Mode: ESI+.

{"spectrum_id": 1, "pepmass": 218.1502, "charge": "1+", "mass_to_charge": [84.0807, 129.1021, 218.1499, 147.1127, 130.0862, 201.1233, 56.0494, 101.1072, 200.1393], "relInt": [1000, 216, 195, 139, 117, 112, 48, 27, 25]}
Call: Composition C9H20N3O3+; not identified further. Likely class: Carboxylic acids and derivatives. Confidence 1.00. Retention 0.8 min.
Peaks:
  56.0494: C3H6N+
  84.0807: C5H10N+
  129.1021: C6H13N2O+
  130.0862: C6H12NO2+
  147.1127: C6H15N2O2+
  201.1233: C9H17N2O3+
  218.1499: C9H20N3O3+ precursor

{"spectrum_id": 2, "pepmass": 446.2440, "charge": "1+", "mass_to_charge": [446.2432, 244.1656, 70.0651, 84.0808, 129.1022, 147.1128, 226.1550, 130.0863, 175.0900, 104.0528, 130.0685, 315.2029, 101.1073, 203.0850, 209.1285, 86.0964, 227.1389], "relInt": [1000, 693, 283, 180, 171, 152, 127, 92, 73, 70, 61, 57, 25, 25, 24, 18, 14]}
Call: Ion C19H36N5O5S+, likely [M+H]+ of C19H35N5O5S; structure open. Likely class: Polypeptides. Confidence 0.99. Retention 1.1 min.
Peaks:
  70.0651: C4H8N+
  84.0808: C5H10N+
  104.0528: C4H10NS+
  129.1022: C6H13N2O+
  130.0685: C6H12NS+
  130.0863: C6H12NO2+
  147.1128: C6H15N2O2+
  175.0900: C7H15N2OS+
  226.1550: C11H20N3O2+
  244.1656: C11H22N3O3+
  315.2029: C14H27N4O4+
  446.2432: C19H36N5O5S+ precursor
Candidates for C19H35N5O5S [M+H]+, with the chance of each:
  CSCCC(N)C(=O)NC(C)C(=O)N1CCCC1C(=O)NC(CCCCN)C(=O)O (in silico), p=0.23
  none of these, p=0.77

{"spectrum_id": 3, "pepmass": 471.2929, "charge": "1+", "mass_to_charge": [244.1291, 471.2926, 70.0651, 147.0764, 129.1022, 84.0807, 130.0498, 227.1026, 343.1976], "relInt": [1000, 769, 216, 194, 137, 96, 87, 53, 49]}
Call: Ion C21H39N6O6+, likely [M+H]+ of C21H38N6O6; structure open. Likely class: Carboxylic acids and derivatives. Confidence 0.98. Retention 1.1 min.
Peaks:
  70.0651: C4H8N+
  84.0807: C5H10N+
  129.1022: C6H13N2O+
  130.0498: C5H8NO3+
  147.0764: C5H11N2O3+
  227.1026: C10H15N2O4+
  244.1291: C10H18N3O4+
  343.1976: C15H27N4O5+
  471.2926: C21H39N6O6+ precursor
Candidates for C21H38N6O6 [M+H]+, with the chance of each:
  CC(C)C(NC(=O)C(N)CCCCN)C(=O)N1CCCC1C(=O)NC(CCC(N)=O)C(=O)O (in silico), p=0.20
  none of these, p=0.80

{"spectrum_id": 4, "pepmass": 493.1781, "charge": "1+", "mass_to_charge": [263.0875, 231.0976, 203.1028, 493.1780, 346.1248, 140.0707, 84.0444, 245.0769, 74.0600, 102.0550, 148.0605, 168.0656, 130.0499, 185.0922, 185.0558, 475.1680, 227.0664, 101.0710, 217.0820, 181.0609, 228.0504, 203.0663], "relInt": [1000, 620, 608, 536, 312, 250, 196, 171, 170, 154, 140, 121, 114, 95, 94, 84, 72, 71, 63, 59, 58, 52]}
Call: Ion C18H29N4O12+, likely [M+H]+ of C18H28N4O12; structure open. Likely class: Polypeptides. Confidence 1.00. Retention 1.1 min.
Peaks:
  74.0600: C3H8NO+
  84.0444: C4H6NO+
  101.0710: C4H9N2O+
  102.0550: C4H8NO2+
  130.0499: C5H8NO3+
  140.0707: C7H10NO2+
  168.0656: C8H10NO3+
  181.0609: C8H9N2O3+
  185.0558: C7H9N2O4+
  185.0922: C8H13N2O3+
  203.0663: C7H11N2O5+
  203.1028: C8H15N2O4+
  217.0820: C8H13N2O5+
  227.0664: C9H11N2O5+
  228.0504: C9H10NO6+
  231.0976: C9H15N2O5+
  245.0769: C9H13N2O6+
  263.0875: C9H15N2O7+
  346.1248: C13H20N3O8+
  475.1680: C18H27N4O11+
  493.1780: C18H29N4O12+ precursor
Candidates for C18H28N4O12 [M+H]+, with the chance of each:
  CC(O)C(N)C(=O)NC(CCC(=O)O)C(=O)NC(CC(=O)O)C(=O)NC(CCC(=O)O)C(=O)O (in silico), p=0.18
  none of these, p=0.82

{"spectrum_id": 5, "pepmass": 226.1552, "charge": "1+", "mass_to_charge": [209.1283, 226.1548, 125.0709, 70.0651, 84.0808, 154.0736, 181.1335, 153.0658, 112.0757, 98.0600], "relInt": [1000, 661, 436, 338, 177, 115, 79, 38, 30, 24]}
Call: Composition C11H20N3O2+; not identified further. Likely class: Carboxylic acids and derivatives. Confidence 0.99. Retention 1.1 min.
Peaks:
  70.0651: C4H8N+
  84.0808: C5H10N+
  125.0709: C6H9N2O+
  154.0736: C7H10N2O2+•
  181.1335: C10H17N2O+
  209.1283: C11H17N2O2+
  226.1548: C11H20N3O2+ precursor

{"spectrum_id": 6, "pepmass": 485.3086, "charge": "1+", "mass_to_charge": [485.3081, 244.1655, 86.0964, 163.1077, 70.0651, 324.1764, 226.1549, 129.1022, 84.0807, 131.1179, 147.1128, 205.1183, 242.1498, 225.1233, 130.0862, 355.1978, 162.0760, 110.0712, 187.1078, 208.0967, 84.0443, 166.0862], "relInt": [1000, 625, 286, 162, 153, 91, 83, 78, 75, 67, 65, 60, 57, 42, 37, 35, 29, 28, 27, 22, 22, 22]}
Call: Ion C22H41N6O6+, likely [M+H]+ of C22H40N6O6; structure open. Likely class: Polypeptides. Confidence 1.00. Retention 1.2 min.
Peaks:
  70.0651: C4H8N+
  84.0807: C5H10N+
  86.0964: C5H12N+
  110.0712: C5H8N3+
  129.1022: C6H13N2O+
  130.0862: C6H12NO2+
  131.1179: C6H15N2O+
  147.1128: C6H15N2O2+
  162.0760: C6H12NO4+
  163.1077: C6H15N2O3+
  187.1078: C8H15N2O3+
  205.1183: C8H17N2O4+
  225.1233: C11H17N2O3+
  226.1549: C11H20N3O2+
  242.1498: C11H20N3O3+
  244.1655: C11H22N3O3+
  355.1978: C16H27N4O5+
  485.3081: C22H41N6O6+ precursor
Candidates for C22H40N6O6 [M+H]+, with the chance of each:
  CCC(C)C(N)C(=O)NC(CCC(N)=O)C(=O)N1CCCC1C(=O)NC(CCCCN)C(=O)O (in silico), p=0.11
  CC(C)CC(N)C(=O)NC(CCC(N)=O)C(=O)N1CCCC1C(=O)NC(CCCCN)C(=O)O (in silico), p=0.04
  none of these, p=0.85

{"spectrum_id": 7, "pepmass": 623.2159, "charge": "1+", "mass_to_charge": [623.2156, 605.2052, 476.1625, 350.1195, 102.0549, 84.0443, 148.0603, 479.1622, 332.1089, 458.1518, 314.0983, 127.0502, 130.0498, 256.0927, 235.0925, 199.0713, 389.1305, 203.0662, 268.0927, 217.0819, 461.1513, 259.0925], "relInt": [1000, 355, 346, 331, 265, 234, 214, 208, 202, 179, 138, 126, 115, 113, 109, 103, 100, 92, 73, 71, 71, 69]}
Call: Ion C22H35N6O15+, likely [M+H]+ of C22H34N6O15; structure open. Likely class: Polypeptides. Confidence 0.98. Retention 1.2 min.
Peaks:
  84.0443: C4H6NO+
  102.0549: C4H8NO2+
  127.0502: C5H7N2O2+
  130.0498: C5H8NO3+
  199.0713: C8H11N2O4+
  203.0662: C7H11N2O5+
  217.0819: C8H13N2O5+
  235.0925: C8H15N2O6+
  256.0927: C10H14N3O5+
  259.0925: C10H15N2O6+
  268.0927: C11H14N3O5+
  314.0983: C12H16N3O7+
  332.1089: C12H18N3O8+
  350.1195: C12H20N3O9+
  389.1305: C14H21N4O9+
  458.1518: C17H24N5O10+
  461.1513: C17H25N4O11+
  476.1625: C17H26N5O11+
  479.1622: C17H27N4O12+
  605.2052: C22H33N6O14+
  623.2156: C22H35N6O15+ precursor
Candidates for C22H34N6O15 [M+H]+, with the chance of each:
  NCC(=O)NC(CO)C(=O)NC(CCC(=O)O)C(=O)NC(CC(=O)O)C(=O)NC(CO)C(=O)NC(CCC(=O)O)C(=O)O (in silico), p=0.20
  none of these, p=0.80

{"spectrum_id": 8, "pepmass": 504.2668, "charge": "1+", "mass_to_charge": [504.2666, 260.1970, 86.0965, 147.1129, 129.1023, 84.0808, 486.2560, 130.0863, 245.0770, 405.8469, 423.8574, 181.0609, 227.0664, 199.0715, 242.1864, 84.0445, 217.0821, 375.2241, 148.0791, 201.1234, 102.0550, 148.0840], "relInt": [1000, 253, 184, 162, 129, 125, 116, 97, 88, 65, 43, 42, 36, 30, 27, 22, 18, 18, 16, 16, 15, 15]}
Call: Ion C21H38N5O9+, likely [M+H]+ of C21H37N5O9; structure open. Likely class: Polypeptides. Confidence 1.00. Retention 1.2 min.
Peaks:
  84.0445: C4H6NO+
  84.0808: C5H10N+
  86.0965: C5H12N+
  102.0550: C4H8NO2+
  129.1023: C6H13N2O+
  130.0863: C6H12NO2+
  147.1129: C6H15N2O2+
  181.0609: C8H9N2O3+
  199.0715: C8H11N2O4+
  201.1234: C9H17N2O3+
  217.0821: C8H13N2O5+
  227.0664: C9H11N2O5+
  242.1864: C12H24N3O2+
  245.0770: C9H13N2O6+
  260.1970: C12H26N3O3+
  375.2241: C16H31N4O6+
  486.2560: C21H36N5O8+
  504.2666: C21H38N5O9+ precursor
Candidates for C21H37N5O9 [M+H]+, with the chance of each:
  CCC(C)C(NC(=O)C(CC(=O)O)NC(=O)C(N)CCC(=O)O)C(=O)NC(CCCCN)C(=O)O (in silico), p=0.11
  CC(C)CC(NC(=O)C(CC(=O)O)NC(=O)C(N)CCC(=O)O)C(=O)NC(CCCCN)C(=O)O (in silico), p=0.04
  none of these, p=0.85

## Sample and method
Species: Escherichia coli
Instrument: Orbitrap Fusion Lumos
Study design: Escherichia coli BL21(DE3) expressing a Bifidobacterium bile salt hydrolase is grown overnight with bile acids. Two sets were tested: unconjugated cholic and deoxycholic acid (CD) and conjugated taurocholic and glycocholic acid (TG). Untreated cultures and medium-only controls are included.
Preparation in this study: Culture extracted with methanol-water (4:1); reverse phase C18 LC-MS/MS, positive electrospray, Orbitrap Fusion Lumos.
Sample metadata: method: C18 reverse phase, positive ESI, Orbitrap Fusion Lumos; treatment: taurocholic acid and glycocholic acid; material: bacterial culture; strain: BL21(DE3); extract: methanol-water (4:1); genotype: expressing Bifidobacterium bile salt hydrolase; bile acid set: conjugated (TG)
Title: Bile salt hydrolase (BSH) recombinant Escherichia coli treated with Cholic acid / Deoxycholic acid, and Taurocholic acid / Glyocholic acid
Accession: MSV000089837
